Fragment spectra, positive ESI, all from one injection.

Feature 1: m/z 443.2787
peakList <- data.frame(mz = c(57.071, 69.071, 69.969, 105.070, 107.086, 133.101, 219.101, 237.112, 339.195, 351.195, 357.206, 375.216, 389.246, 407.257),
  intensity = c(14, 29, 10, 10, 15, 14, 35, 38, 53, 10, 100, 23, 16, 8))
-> Composition C27H39O5+; not identified further. (p = 0.99). Energy setting: 27.5.
Annotated peaks: 407.257 = C27H35O3+ loss of 2 H2O | 389.246 = C27H33O2+ loss of 3 H2O | 375.216 = C22H31O5+ loss of C5H8 | 357.206 = C22H29O4+ loss of C5H10O | 339.195 = C22H27O3+ | 237.112 = C13H17O4+ | 219.101 = C13H15O3+ | 133.101 = C10H13+ | 107.086 = C8H11+ | 105.070 = C8H9+ | 69.071 = C5H9+ | 57.071 = C4H9+

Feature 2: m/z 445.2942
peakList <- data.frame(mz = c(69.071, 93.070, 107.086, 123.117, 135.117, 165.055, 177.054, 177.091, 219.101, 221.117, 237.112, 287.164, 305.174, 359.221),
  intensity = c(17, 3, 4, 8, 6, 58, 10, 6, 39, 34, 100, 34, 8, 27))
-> Composition C27H41O5+; not identified further. (p = 0.99). Energy setting: 27.5.
Annotated peaks: 359.221 = C22H31O4+ loss of C5H10O | 305.174 = C18H25O4+ | 287.164 = C18H23O3+ | 237.112 = C13H17O4+ | 221.117 = C13H17O3+ | 219.101 = C13H15O3+ | 177.091 = C11H13O2+ | 177.054 = C10H9O3+ | 165.055 = C9H9O3+ | 135.117 = C10H15+ | 123.117 = C9H15+ | 69.071 = C5H9+

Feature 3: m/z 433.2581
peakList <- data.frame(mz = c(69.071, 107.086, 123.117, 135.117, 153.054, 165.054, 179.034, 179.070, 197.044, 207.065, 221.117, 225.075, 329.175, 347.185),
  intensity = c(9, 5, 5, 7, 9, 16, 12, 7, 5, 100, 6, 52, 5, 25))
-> Composition C25H37O6+; not identified further. (p = 0.98). Energy setting: 27.5.
Annotated peaks: 347.185 = C20H27O5+ loss of C5H10O | 329.175 = C20H25O4+ | 225.075 = C11H13O5+ | 221.117 = C13H17O3+ | 207.065 = C11H11O4+ | 197.044 = C9H9O5+ | 179.070 = C10H11O3+ | 179.034 = C9H7O4+ | 165.054 = C9H9O3+ | 153.054 = C8H9O3+ | 135.117 = C10H15+ | 123.117 = C9H15+ | 107.086 = C8H11+ | 69.071 = C5H9+

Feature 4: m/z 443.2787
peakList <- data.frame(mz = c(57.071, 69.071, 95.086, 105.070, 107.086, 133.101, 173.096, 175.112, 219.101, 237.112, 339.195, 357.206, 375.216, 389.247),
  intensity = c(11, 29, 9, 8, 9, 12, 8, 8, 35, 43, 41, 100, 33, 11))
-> Composition C27H39O5+; not identified further. (p = 0.99). Energy setting: 27.5.
Annotated peaks: 389.247 = C27H33O2+ loss of 3 H2O | 375.216 = C22H31O5+ loss of C5H8 | 357.206 = C22H29O4+ loss of C5H10O | 339.195 = C22H27O3+ | 237.112 = C13H17O4+ | 219.101 = C13H15O3+ | 175.112 = C12H15O+ | 173.096 = C12H13O+ | 133.101 = C10H13+ | 107.086 = C8H11+ | 105.070 = C8H9+ | 95.086 = C7H11+ | 69.071 = C5H9+ | 57.071 = C4H9+

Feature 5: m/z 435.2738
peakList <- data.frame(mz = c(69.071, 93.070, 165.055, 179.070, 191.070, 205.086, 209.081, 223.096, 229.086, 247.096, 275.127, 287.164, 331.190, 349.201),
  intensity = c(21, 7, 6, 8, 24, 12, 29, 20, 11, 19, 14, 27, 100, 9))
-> Best ion formula, uncertain: C25H39O6+. (p = 0.89). Energy setting: 27.5.
Annotated peaks: 349.201 = C20H29O5+ loss of C5H10O | 331.190 = C20H27O4+ | 287.164 = C18H23O3+ | 275.127 = C16H19O4+ | 247.096 = C14H15O4+ | 229.086 = C14H13O3+ | 223.096 = C12H15O4+ | 209.081 = C11H13O4+ | 205.086 = C12H13O3+ | 191.070 = C11H11O3+ | 179.070 = C10H11O3+ | 165.055 = C9H9O3+ | 93.070 = C7H9+ | 69.071 = C5H9+

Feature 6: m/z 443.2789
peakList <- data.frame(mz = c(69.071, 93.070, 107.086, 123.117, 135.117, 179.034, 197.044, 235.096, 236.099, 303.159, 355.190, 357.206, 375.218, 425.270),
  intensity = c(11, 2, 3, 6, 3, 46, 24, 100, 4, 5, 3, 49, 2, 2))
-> Best ion formula, uncertain: C27H39O5+. (p = 0.78). Energy setting: 27.5.
Annotated peaks: 357.206 = C22H29O4+ loss of C5H10O | 303.159 = C18H23O4+ | 235.096 = C13H15O4+ | 197.044 = C9H9O5+ | 179.034 = C9H7O4+ | 123.117 = C9H15+ | 69.071 = C5H9+

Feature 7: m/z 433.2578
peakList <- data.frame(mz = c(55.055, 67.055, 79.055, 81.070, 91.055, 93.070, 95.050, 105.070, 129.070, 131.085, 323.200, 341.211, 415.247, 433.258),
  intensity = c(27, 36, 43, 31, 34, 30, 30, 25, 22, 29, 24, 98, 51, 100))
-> Composition C25H37O6+; not identified further. (p = 1.00). Energy setting: 27.5.
Annotated peaks: 433.258 = precursor | 415.247 = C25H35O5+ loss of H2O | 341.211 = C22H29O3+ loss of C3H8O3 | 323.200 = C22H27O2+ | 131.085 = C10H11+ | 129.070 = C10H9+ | 105.070 = C8H9+ | 95.050 = C6H7O+ | 93.070 = C7H9+ | 91.055 = C7H7+ | 81.070 = C6H9+ | 79.055 = C6H7+ | 67.055 = C5H7+ | 55.055 = C4H7+

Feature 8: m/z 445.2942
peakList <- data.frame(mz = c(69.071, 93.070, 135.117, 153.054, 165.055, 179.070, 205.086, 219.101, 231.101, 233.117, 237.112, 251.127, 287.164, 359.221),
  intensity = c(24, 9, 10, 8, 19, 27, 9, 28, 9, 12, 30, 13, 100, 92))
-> Composition C27H41O5+; not identified further. (p = 0.99). Energy setting: 27.5.
Annotated peaks: 359.221 = C22H31O4+ loss of C5H10O | 287.164 = C18H23O3+ | 251.127 = C14H19O4+ | 237.112 = C13H17O4+ | 233.117 = C14H17O3+ | 219.101 = C13H15O3+ | 205.086 = C12H13O3+ | 179.070 = C10H11O3+ | 165.055 = C9H9O3+ | 153.054 = C8H9O3+ | 135.117 = C10H15+ | 93.070 = C7H9+ | 69.071 = C5H9+

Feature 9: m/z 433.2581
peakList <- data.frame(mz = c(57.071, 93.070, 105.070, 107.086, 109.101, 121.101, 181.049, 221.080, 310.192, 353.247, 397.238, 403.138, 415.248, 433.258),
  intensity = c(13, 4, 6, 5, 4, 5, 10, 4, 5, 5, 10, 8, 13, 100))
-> Composition C25H37O6+; not identified further. (p = 0.95). Energy setting: 27.5.
Annotated peaks: 433.258 = precursor | 415.248 = C25H35O5+ loss of H2O | 397.238 = C25H33O4+ loss of 2 H2O | 353.247 = C24H33O2+ loss of CH4O4 | 310.192 = C21H26O2+• | 221.080 = C12H13O4+ | 181.049 = C9H9O4+ | 121.101 = C9H13+ | 109.101 = C8H13+ | 107.086 = C8H11+ | 105.070 = C8H9+ | 93.070 = C7H9+ | 57.071 = C4H9+

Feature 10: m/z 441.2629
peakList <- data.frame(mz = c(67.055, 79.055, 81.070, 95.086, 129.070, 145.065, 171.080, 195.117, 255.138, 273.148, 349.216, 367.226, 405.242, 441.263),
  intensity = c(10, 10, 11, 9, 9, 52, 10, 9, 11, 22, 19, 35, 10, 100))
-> Composition C27H37O5+; not identified further. (p = 0.93). Energy setting: 27.5.
Annotated peaks: 441.263 = precursor | 405.242 = C27H33O3+ loss of 2 H2O | 367.226 = C24H31O3+ loss of C3H6O2 | 349.216 = C24H29O2+ loss of C3H8O3 | 273.148 = C17H21O3+ | 255.138 = C17H19O2+ | 195.117 = C15H15+ | 171.080 = C12H11O+ | 145.065 = C10H9O+ | 129.070 = C10H9+ | 95.086 = C7H11+ | 81.070 = C6H9+ | 79.055 = C6H7+ | 67.055 = C5H7+

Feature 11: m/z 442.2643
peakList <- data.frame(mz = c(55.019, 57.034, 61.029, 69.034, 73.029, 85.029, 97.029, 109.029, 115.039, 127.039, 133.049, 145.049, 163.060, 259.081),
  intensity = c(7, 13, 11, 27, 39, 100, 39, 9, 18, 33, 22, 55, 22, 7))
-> [M+NH4]+, C19H36O10, CCCCCCCCOC1OC(COC2OCC(O)C(O)C2O)C(O)C(O)C1O, 2-octoxy-6-[[(2S,3R,4S,5R)-3,4,5-trihydroxyoxan-2-yl]oxymethyl]oxane-3,4,5-triol [level 2] Stereochemistry is not determined. Energy setting: 27.5.
Annotated peaks: 163.060 = C6H11O5+ | 145.049 = C6H9O4+ | 133.049 = C5H9O4+ | 127.039 = C6H7O3+ | 115.039 = C5H7O3+ | 109.029 = C6H5O2+ | 97.029 = C5H5O2+ | 85.029 = C4H5O2+ | 73.029 = C3H5O2+ | 69.034 = C4H5O+ | 61.029 = C2H5O2+ | 57.034 = C3H5O+ | 55.019 = C3H3O+

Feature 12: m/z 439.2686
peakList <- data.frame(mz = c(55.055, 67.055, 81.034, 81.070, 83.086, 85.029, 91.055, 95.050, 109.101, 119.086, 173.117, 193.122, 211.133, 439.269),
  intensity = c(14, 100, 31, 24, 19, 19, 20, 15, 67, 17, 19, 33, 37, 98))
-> C24H39O7+; most likely C24H38O7 as [M+H]+. No structure assigned. (p = 0.75). Energy setting: 27.5.
Annotated peaks: 439.269 = precursor | 211.133 = C12H19O3+ | 193.122 = C12H17O2+ | 173.117 = C9H17O3+ | 119.086 = C9H11+ | 109.101 = C8H13+ | 95.050 = C6H7O+ | 91.055 = C7H7+ | 85.029 = C4H5O2+ | 83.086 = C6H11+ | 81.070 = C6H9+ | 81.034 = C5H5O+ | 67.055 = C5H7+ | 55.055 = C4H7+

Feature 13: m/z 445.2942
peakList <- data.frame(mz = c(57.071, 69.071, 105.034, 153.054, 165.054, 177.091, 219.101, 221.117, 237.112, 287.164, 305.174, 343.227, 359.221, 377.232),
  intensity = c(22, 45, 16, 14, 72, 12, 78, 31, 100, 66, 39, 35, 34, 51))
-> Composition C27H41O5+; not identified further. (p = 0.99). Energy setting: 27.5.
Annotated peaks: 377.232 = C22H33O5+ loss of C5H8 | 359.221 = C22H31O4+ loss of C5H10O | 343.227 = C22H31O3+ | 305.174 = C18H25O4+ | 287.164 = C18H23O3+ | 237.112 = C13H17O4+ | 221.117 = C13H17O3+ | 219.101 = C13H15O3+ | 177.091 = C11H13O2+ | 165.054 = C9H9O3+ | 153.054 = C8H9O3+ | 105.034 = C7H5O+ | 69.071 = C5H9+ | 57.071 = C4H9+

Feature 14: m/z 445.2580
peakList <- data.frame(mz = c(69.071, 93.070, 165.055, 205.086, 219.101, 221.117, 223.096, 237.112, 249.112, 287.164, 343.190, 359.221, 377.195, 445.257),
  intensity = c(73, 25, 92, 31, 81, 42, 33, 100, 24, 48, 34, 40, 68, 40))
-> Composition C26H37O6+; not identified further. (p = 1.00). Energy setting: 27.5.
Annotated peaks: 445.257 = precursor | 359.221 = C22H31O4+ loss of C4H6O2 | 343.190 = C21H27O4+ | 287.164 = C18H23O3+ | 249.112 = C14H17O4+ | 237.112 = C13H17O4+ | 223.096 = C12H15O4+ | 221.117 = C13H17O3+ | 219.101 = C13H15O3+ | 205.086 = C12H13O3+ | 165.055 = C9H9O3+ | 93.070 = C7H9+ | 69.071 = C5H9+

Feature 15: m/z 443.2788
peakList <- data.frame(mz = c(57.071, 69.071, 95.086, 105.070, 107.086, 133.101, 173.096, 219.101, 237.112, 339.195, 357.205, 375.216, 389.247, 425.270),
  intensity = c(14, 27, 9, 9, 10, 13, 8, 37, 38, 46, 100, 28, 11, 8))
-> Composition C27H39O5+; not identified further. (p = 0.99). Energy setting: 27.5.
Annotated peaks: 425.270 = C27H37O4+ loss of H2O | 389.247 = C27H33O2+ loss of 3 H2O | 375.216 = C22H31O5+ loss of C5H8 | 357.205 = C22H29O4+ loss of C5H10O | 339.195 = C22H27O3+ | 237.112 = C13H17O4+ | 219.101 = C13H15O3+ | 173.096 = C12H13O+ | 133.101 = C10H13+ | 107.086 = C8H11+ | 105.070 = C8H9+ | 95.086 = C7H11+ | 69.071 = C5H9+ | 57.071 = C4H9+

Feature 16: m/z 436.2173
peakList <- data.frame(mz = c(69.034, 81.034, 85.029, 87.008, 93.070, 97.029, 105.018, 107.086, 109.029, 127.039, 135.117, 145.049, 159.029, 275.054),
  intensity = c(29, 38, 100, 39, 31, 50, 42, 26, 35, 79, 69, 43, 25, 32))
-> C19H34NO10+; most likely C19H30O10 as [M+NH4]+. No structure assigned. (p = 0.96). Energy setting: 27.5.
Annotated peaks: 159.029 = C6H7O5+ | 145.049 = C6H9O4+ | 135.117 = C10H15+ | 127.039 = C6H7O3+ | 109.029 = C6H5O2+ | 107.086 = C8H11+ | 105.018 = C3H5O4+ | 97.029 = C5H5O2+ | 93.070 = C7H9+ | 87.008 = C3H3O3+ | 85.029 = C4H5O2+ | 81.034 = C5H5O+ | 69.034 = C4H5O+
Possible structures for C19H30O10 [M+NH4]+ (probability): CC(C)C1=CC(OC2OC(COC(=O)CC(=O)O)C(O)C(O)C2O)C(C)(O)CC1 (0.10) | CC(C)C1=C(OC2OC(COC(=O)CC(=O)O)C(O)C(O)C2O)CC(C)(O)CC1 (0.04) | not listed (0.86)

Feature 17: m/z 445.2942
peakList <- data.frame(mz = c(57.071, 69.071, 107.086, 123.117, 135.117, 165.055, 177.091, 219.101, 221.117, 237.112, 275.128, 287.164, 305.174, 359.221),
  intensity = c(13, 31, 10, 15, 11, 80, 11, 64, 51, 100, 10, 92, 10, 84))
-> Composition C27H41O5+; not identified further. (p = 0.99). Energy setting: 27.5.
Annotated peaks: 359.221 = C22H31O4+ loss of C5H10O | 305.174 = C18H25O4+ | 287.164 = C18H23O3+ | 275.128 = C16H19O4+ | 237.112 = C13H17O4+ | 221.117 = C13H17O3+ | 219.101 = C13H15O3+ | 177.091 = C11H13O2+ | 165.055 = C9H9O3+ | 135.117 = C10H15+ | 123.117 = C9H15+ | 107.086 = C8H11+ | 69.071 = C5H9+ | 57.071 = C4H9+

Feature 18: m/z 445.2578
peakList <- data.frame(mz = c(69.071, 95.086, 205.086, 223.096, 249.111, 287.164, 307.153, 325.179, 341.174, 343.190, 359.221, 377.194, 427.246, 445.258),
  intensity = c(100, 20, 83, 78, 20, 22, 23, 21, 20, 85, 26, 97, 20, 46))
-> Composition C26H37O6+; not identified further. (p = 1.00). Energy setting: 27.5.
Annotated peaks: 445.258 = precursor | 359.221 = C22H31O4+ loss of C4H6O2 | 343.190 = C21H27O4+ | 341.174 = C21H25O4+ | 287.164 = C18H23O3+ | 249.111 = C14H17O4+ | 223.096 = C12H15O4+ | 205.086 = C12H13O3+ | 95.086 = C7H11+ | 69.071 = C5H9+

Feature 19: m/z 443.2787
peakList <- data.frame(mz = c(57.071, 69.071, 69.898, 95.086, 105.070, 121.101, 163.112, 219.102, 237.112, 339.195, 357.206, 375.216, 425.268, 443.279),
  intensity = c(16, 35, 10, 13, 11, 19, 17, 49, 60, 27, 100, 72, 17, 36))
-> Composition C27H39O5+; not identified further. (p = 0.99). Energy setting: 27.5.
Annotated peaks: 443.279 = precursor | 425.268 = C27H37O4+ loss of H2O | 375.216 = C22H31O5+ loss of C5H8 | 357.206 = C22H29O4+ loss of C5H10O | 339.195 = C22H27O3+ | 237.112 = C13H17O4+ | 219.102 = C13H15O3+ | 163.112 = C11H15O+ | 121.101 = C9H13+ | 105.070 = C8H9+ | 95.086 = C7H11+ | 69.071 = C5H9+ | 57.071 = C4H9+

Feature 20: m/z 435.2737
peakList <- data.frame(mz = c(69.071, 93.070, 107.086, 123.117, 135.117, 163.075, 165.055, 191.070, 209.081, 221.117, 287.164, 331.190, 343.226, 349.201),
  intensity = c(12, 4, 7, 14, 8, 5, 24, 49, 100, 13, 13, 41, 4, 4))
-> Composition C25H39O6+; not identified further. (p = 0.99). Energy setting: 27.5.
Annotated peaks: 331.190 = C20H27O4+ | 287.164 = C18H23O3+ | 221.117 = C13H17O3+ | 209.081 = C11H13O4+ | 191.070 = C11H11O3+ | 165.055 = C9H9O3+ | 163.075 = C10H11O2+ | 135.117 = C10H15+ | 123.117 = C9H15+ | 107.086 = C8H11+ | 93.070 = C7H9+ | 69.071 = C5H9+

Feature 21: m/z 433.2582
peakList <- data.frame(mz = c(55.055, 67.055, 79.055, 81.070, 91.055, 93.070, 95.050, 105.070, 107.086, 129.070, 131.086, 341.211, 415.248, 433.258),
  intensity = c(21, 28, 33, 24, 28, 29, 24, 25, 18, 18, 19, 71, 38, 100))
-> Composition C25H37O6+; not identified further. (p = 1.00). Energy setting: 27.5.
Annotated peaks: 433.258 = precursor | 415.248 = C25H35O5+ loss of H2O | 341.211 = C22H29O3+ loss of C3H8O3 | 131.086 = C10H11+ | 129.070 = C10H9+ | 107.086 = C8H11+ | 105.070 = C8H9+ | 95.050 = C6H7O+ | 93.070 = C7H9+ | 91.055 = C7H7+ | 81.070 = C6H9+ | 79.055 = C6H7+ | 67.055 = C5H7+ | 55.055 = C4H7+

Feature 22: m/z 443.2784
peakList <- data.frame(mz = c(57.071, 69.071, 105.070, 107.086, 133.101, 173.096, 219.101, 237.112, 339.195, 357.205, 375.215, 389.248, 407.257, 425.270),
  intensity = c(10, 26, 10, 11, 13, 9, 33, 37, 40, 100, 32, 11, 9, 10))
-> Composition C27H39O5+; not identified further. (p = 0.99). Energy setting: 27.5.
Annotated peaks: 425.270 = C27H37O4+ loss of H2O | 407.257 = C27H35O3+ loss of 2 H2O | 389.248 = C27H33O2+ loss of 3 H2O | 375.215 = C22H31O5+ loss of C5H8 | 357.205 = C22H29O4+ loss of C5H10O | 339.195 = C22H27O3+ | 237.112 = C13H17O4+ | 219.101 = C13H15O3+ | 173.096 = C12H13O+ | 133.101 = C10H13+ | 107.086 = C8H11+ | 105.070 = C8H9+ | 69.071 = C5H9+ | 57.071 = C4H9+

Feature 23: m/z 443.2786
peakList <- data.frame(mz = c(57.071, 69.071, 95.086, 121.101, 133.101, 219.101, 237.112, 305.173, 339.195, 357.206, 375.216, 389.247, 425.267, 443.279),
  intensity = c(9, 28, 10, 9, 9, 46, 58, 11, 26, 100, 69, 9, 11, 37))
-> Composition C27H39O5+; not identified further. (p = 0.99). Energy setting: 27.5.
Annotated peaks: 443.279 = precursor | 389.247 = C27H33O2+ loss of 3 H2O | 375.216 = C22H31O5+ loss of C5H8 | 357.206 = C22H29O4+ loss of C5H10O | 339.195 = C22H27O3+ | 237.112 = C13H17O4+ | 219.101 = C13H15O3+ | 133.101 = C10H13+ | 121.101 = C9H13+ | 95.086 = C7H11+ | 69.071 = C5H9+ | 57.071 = C4H9+

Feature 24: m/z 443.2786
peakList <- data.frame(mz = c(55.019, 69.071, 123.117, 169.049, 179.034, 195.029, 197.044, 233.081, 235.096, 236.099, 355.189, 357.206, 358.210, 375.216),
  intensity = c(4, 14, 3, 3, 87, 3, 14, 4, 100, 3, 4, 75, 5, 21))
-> Best ion formula, uncertain: C27H39O5+. (p = 0.78). Energy setting: 27.5.
Annotated peaks: 375.216 = C22H31O5+ loss of C5H8 | 357.206 = C22H29O4+ loss of C5H10O | 235.096 = C13H15O4+ | 197.044 = C9H9O5+ | 179.034 = C9H7O4+ | 69.071 = C5H9+

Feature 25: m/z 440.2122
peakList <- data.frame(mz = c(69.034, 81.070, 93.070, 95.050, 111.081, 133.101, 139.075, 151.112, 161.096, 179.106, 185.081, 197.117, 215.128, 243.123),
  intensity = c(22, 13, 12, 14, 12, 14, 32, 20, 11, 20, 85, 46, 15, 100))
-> C18H34NO11+; most likely C18H30O11 as [M+NH4]+. No structure assigned. (p = 0.96). Energy setting: 27.5.
Annotated peaks: 243.123 = C12H19O5+ | 215.128 = C11H19O4+ | 197.117 = C11H17O3+ | 185.081 = C9H13O4+ | 179.106 = C11H15O2+ | 161.096 = C11H13O+ | 151.112 = C10H15O+ | 139.075 = C8H11O2+ | 133.101 = C10H13+ | 111.081 = C7H11O+ | 95.050 = C6H7O+ | 93.070 = C7H9+ | 81.070 = C6H9+ | 69.034 = C4H5O+

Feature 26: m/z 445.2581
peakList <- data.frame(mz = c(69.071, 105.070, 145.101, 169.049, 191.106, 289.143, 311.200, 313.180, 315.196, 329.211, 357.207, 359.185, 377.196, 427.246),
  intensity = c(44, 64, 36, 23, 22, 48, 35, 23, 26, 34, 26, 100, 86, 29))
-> Composition C26H37O6+; not identified further. (p = 0.98). Energy setting: 27.5.
Annotated peaks: 377.196 = C21H29O6+ loss of C5H8 | 359.185 = C21H27O5+ loss of C5H10O | 357.207 = C22H29O4+ loss of C4H8O2 | 329.211 = C21H29O3+ | 315.196 = C20H27O3+ | 313.180 = C20H25O3+ | 311.200 = C21H27O2+ | 289.143 = C17H21O4+ | 191.106 = C12H15O2+ | 169.049 = C8H9O4+ | 145.101 = C11H13+ | 105.070 = C8H9+ | 69.071 = C5H9+

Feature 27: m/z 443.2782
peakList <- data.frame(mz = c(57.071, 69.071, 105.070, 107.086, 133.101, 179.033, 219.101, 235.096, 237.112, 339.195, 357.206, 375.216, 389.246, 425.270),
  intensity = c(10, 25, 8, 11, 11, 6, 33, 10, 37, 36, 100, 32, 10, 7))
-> Composition C27H39O5+; not identified further. (p = 0.99). Energy setting: 27.5.
Annotated peaks: 425.270 = C27H37O4+ loss of H2O | 375.216 = C22H31O5+ loss of C5H8 | 357.206 = C22H29O4+ loss of C5H10O | 339.195 = C22H27O3+ | 237.112 = C13H17O4+ | 219.101 = C13H15O3+ | 179.033 = C9H7O4+ | 133.101 = C10H13+ | 107.086 = C8H11+ | 105.070 = C8H9+ | 69.071 = C5H9+ | 57.071 = C4H9+

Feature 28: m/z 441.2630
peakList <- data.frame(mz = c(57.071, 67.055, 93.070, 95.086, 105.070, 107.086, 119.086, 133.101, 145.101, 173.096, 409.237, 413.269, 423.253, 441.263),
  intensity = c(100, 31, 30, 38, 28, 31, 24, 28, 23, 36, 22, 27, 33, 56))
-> Composition C27H37O5+; not identified further. (p = 0.99). Energy setting: 27.5.
Annotated peaks: 441.263 = precursor | 423.253 = C27H35O4+ loss of H2O | 413.269 = C26H37O4+ loss of CO | 409.237 = C26H33O4+ loss of CH4O | 173.096 = C12H13O+ | 145.101 = C11H13+ | 133.101 = C10H13+ | 119.086 = C9H11+ | 107.086 = C8H11+ | 105.070 = C8H9+ | 95.086 = C7H11+ | 93.070 = C7H9+ | 67.055 = C5H7+ | 57.071 = C4H9+

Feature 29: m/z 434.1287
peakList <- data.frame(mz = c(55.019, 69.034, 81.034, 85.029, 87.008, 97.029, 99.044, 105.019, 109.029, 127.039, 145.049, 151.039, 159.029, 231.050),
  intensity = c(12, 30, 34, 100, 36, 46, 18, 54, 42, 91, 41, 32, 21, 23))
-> Composition C17H24NO12+; not identified further. (p = 0.99). Energy setting: 27.5.
Annotated peaks: 231.050 = C9H11O7+ | 159.029 = C6H7O5+ | 151.039 = C8H7O3+ | 145.049 = C6H9O4+ | 127.039 = C6H7O3+ | 109.029 = C6H5O2+ | 105.019 = C3H5O4+ | 99.044 = C5H7O2+ | 97.029 = C5H5O2+ | 87.008 = C3H3O3+ | 85.029 = C4H5O2+ | 81.034 = C5H5O+ | 69.034 = C4H5O+ | 55.019 = C3H3O+

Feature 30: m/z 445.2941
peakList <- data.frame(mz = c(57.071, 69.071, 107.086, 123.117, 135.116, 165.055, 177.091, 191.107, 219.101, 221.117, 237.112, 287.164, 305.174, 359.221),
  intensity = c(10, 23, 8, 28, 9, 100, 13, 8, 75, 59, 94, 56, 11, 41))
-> Composition C27H41O5+; not identified further. (p = 0.99). Energy setting: 27.5.
Annotated peaks: 359.221 = C22H31O4+ loss of C5H10O | 287.164 = C18H23O3+ | 237.112 = C13H17O4+ | 221.117 = C13H17O3+ | 219.101 = C13H15O3+ | 191.107 = C12H15O2+ | 177.091 = C11H13O2+ | 165.055 = C9H9O3+ | 135.116 = C10H15+ | 123.117 = C9H15+ | 107.086 = C8H11+ | 69.071 = C5H9+ | 57.071 = C4H9+

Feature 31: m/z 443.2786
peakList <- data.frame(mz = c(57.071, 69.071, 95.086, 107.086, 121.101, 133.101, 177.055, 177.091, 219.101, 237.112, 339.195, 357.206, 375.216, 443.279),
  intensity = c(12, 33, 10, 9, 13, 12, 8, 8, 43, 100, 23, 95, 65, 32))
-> Composition C27H39O5+; not identified further. (p = 0.99). Energy setting: 27.5.
Annotated peaks: 443.279 = precursor | 375.216 = C22H31O5+ loss of C5H8 | 357.206 = C22H29O4+ loss of C5H10O | 339.195 = C22H27O3+ | 237.112 = C13H17O4+ | 219.101 = C13H15O3+ | 177.091 = C11H13O2+ | 177.055 = C10H9O3+ | 133.101 = C10H13+ | 121.101 = C9H13+ | 107.086 = C8H11+ | 95.086 = C7H11+ | 69.071 = C5H9+ | 57.071 = C4H9+

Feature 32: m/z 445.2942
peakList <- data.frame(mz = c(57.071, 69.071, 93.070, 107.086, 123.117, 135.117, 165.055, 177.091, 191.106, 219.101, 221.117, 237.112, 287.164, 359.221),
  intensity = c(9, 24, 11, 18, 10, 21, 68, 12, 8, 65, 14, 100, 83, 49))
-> Composition C27H41O5+; not identified further. (p = 0.99). Energy setting: 27.5.
Annotated peaks: 359.221 = C22H31O4+ loss of C5H10O | 287.164 = C18H23O3+ | 237.112 = C13H17O4+ | 221.117 = C13H17O3+ | 219.101 = C13H15O3+ | 191.106 = C12H15O2+ | 177.091 = C11H13O2+ | 165.055 = C9H9O3+ | 135.117 = C10H15+ | 123.117 = C9H15+ | 107.086 = C8H11+ | 93.070 = C7H9+ | 69.071 = C5H9+ | 57.071 = C4H9+

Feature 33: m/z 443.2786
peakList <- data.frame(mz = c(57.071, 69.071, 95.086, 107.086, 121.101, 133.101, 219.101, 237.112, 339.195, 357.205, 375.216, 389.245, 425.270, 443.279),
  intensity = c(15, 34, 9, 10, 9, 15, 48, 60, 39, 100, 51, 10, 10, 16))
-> Composition C27H39O5+; not identified further. (p = 0.99). Energy setting: 27.5.
Annotated peaks: 443.279 = precursor | 425.270 = C27H37O4+ loss of H2O | 375.216 = C22H31O5+ loss of C5H8 | 357.205 = C22H29O4+ loss of C5H10O | 339.195 = C22H27O3+ | 237.112 = C13H17O4+ | 219.101 = C13H15O3+ | 133.101 = C10H13+ | 121.101 = C9H13+ | 107.086 = C8H11+ | 95.086 = C7H11+ | 69.071 = C5H9+ | 57.071 = C4H9+

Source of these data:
Study organism: Hypericum longistylum
Instrument: Q Exactive
Title: Reference metabolome of Hypericum longistylum, several tissues, redundant spectra removed
